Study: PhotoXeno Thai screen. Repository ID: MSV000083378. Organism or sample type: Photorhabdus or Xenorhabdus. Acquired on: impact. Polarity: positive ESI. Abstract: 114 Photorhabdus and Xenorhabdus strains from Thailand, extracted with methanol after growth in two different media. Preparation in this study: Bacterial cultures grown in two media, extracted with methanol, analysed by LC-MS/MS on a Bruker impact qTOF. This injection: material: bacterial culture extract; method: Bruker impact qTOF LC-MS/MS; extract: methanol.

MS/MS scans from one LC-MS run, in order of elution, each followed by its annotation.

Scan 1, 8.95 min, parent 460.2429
intense (over 30%): 319.227 [C20H31O3+ (C2H8NO4P lost)]
moderate (5 to 30%): 98.983 [H4O4P+] 117.054 [C5H9O3+] 131.085 [C10H11+] 155.010 170.059 [C11H8NO+] 197.021 250.053 278.048 282.112 [C10H21NO6P+ (C12H18O lost)] 283.119 288.232 [C19H30NO+ (C3H9O6P lost)] 320.230 366.080
Annotation: [M+H]+ of LPE 17:4, C22H38NO7P (rule-based lipid annotation).

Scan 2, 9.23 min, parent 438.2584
intense (over 30%): 297.242 [C18H33O3+ (C2H8NO4P lost)]
moderate (5 to 30%): 95.084 [C7H11+] 97.100 [C7H13+] 155.010 266.248 [C17H32NO+ (C3H9O6P lost)] 298.246
faint (up to 5%): 98.983 [H4O4P+] 109.101 [C8H13+] 121.101 135.115 [C10H15+] 149.133 [C11H17+] 155.061 299.247 377.207
Annotation: Level 3: LPE 15:1 | C20H40NO7P | [M+H]+. The chain is known only by its carbons and double bonds.

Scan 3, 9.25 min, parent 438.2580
intense (over 30%): 297.242 [C18H33O3+ (C2H8NO4P lost)]
moderate (5 to 30%): 95.084 [C7H11+] 155.010 [C3H8O5P+] 266.247 [C17H32NO+ (C3H9O6P lost)] 298.245
faint (up to 5%): 97.100 98.983 109.101 [C8H13+] 121.101 123.115 149.131 223.205 299.249 377.208
Annotation: LPE 15:1, C20H40NO7P, [M+H]+; lysophosphatidylethanolamine by its class-specific fragments. The chain is known only by its carbons and double bonds.

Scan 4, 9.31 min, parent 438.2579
intense (over 30%): 297.242 [C18H33O3+ (C2H8NO4P lost)]
moderate (5 to 30%): 266.248 [C17H32NO+ (C3H9O6P lost)] 298.245
faint (up to 5%): 95.085 98.983 109.099 121.100 135.115 149.132 155.010 [C3H8O5P+] 173.020 216.060 223.206 271.227 [C16H31O3+ (C4H10NO4P lost)]
Annotation: Fragments are those of a lysophosphatidylethanolamine. Mass fits LPE 15:1, C20H40NO7P, as [M+H]+. Double-bond position and branching are not determined.

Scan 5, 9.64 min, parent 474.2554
intense (over 30%): 120.965 164.009 311.258 [C19H35O3+ (C2H7NNaO4P lost)] 431.217 [C19H37NaO7P+ (C2H5N lost)]
moderate (5 to 30%): 97.100 [C7H13+] 121.101 [C9H13+] 135.117 [C10H15+] 145.997 [C2H6NNaO3P+] 195.003 312.261 432.219 474.258 [C21H42NNaO7P+ precursor]
faint (up to 5%): 237.219 333.238 [C19H34NaO3+ (C2H8NO4P lost)]
Annotation: Ion C21H42NNaO7P+, likely [M+Na]+ of C21H42NO7P; structure open. (p = 0.98)

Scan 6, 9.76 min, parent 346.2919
intense (over 30%): 104.032 [C3H6NO3+] 282.278 [C18H36NO+ (CH2O2 + H2O lost)] 300.287 [C18H38NO2+ (CH2O2 lost)]
moderate (5 to 30%): 95.084 [C7H11+] 107.084 [C8H11+] 109.101 [C8H13+] 136.974 252.268 [C17H34N+ (C2H6O4 lost)] 264.273 266.283 [C18H36N+ (CH4O4 lost)] 270.278 [C17H36NO+ (C2H4O3 lost)] 283.285 328.284 [C19H38NO3+ (H2O lost)] 346.295 [C19H40NO4+ precursor]
Annotation: C19H40NO4+ fits the precursor and fragments; [M+H]+ of C19H39NO4. Structure not assigned.

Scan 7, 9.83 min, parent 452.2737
intense (over 30%): 311.258 [C19H35O3+ (C2H8NO4P lost)]
moderate (5 to 30%): 280.263 [C18H34NO+ (C3H9O6P lost)] 312.261
faint (up to 5%): 95.084 97.100 98.983 121.100 135.116 155.010 216.063 237.221 281.267 313.265 391.224
Annotation: [M+H]+ of LPE 16:1, C21H42NO7P (rule-based lipid annotation). The chain is known only by its carbons and double bonds.

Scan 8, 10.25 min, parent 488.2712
intense (over 30%): 445.232 [C20H39NaO7P+ (C2H5N lost)]
moderate (5 to 30%): 120.966 195.003 325.274 [C20H37O3+ (C2H7NNaO4P lost)] 427.222 [C20H37NaO6P+ (C2H7NO lost)] 446.236 488.273 [C22H44NNaO7P+ precursor]
faint (up to 5%): 145.997 [C2H6NNaO3P+] 164.008 312.261 326.277 365.268 428.226 447.240
Annotation: Ion C22H44NNaO7P+, likely [M+Na]+ of C22H44NO7P; structure open. (p = 0.98)

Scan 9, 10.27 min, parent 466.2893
intense (over 30%): 325.274 [C20H37O3+ (C2H8NO4P lost)]
moderate (5 to 30%): 294.279 [C19H36NO+ (C3H9O6P lost)] 326.277
faint (up to 5%): 95.085 97.100 98.982 155.010 173.021 216.063 251.237 295.283 327.281 405.241 466.293 [C22H45NO7P+ precursor]
Annotation: Lipid: LPE 17:1 (C22H44NO7P, [M+H]+). Double-bond position and branching are not determined.

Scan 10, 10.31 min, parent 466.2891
intense (over 30%): 325.273 [C20H37O3+ (C2H8NO4P lost)]
moderate (5 to 30%): 155.010 [C3H8O5P+] 294.280 [C19H36NO+ (C3H9O6P lost)] 299.257 [C18H35O3+ (C4H10NO4P lost)] 326.277
faint (up to 5%): 95.085 [C7H11+] 107.084 109.099 142.026 173.023 216.062 251.235 295.279 466.295 [C22H45NO7P+ precursor]
Annotation: LPE 17:1, C22H44NO7P, [M+H]+; lysophosphatidylethanolamine by its class-specific fragments.

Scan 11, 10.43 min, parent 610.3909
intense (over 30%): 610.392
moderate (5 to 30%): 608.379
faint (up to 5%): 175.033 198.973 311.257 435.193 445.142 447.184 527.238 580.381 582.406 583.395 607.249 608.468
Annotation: No confident match or formula.

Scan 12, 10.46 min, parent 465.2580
intense (over 30%): 155.010 311.258 [C19H35O3+ (C3H7O5P lost)]
moderate (5 to 30%): 95.084 [C7H11+] 97.100 [C7H13+] 98.983 [H4O4P+] 109.099 [C8H13+] 121.101 [C9H13+] 135.117 [C10H15+] 149.133 [C11H17+] 219.212 229.048 237.221 [C16H29O+] 312.263 325.275 [C20H37O3+ (C2H5O5P lost)]
Annotation: The ion is C22H42O8P+. Class: Glycerophospholipids. (p = 0.91)
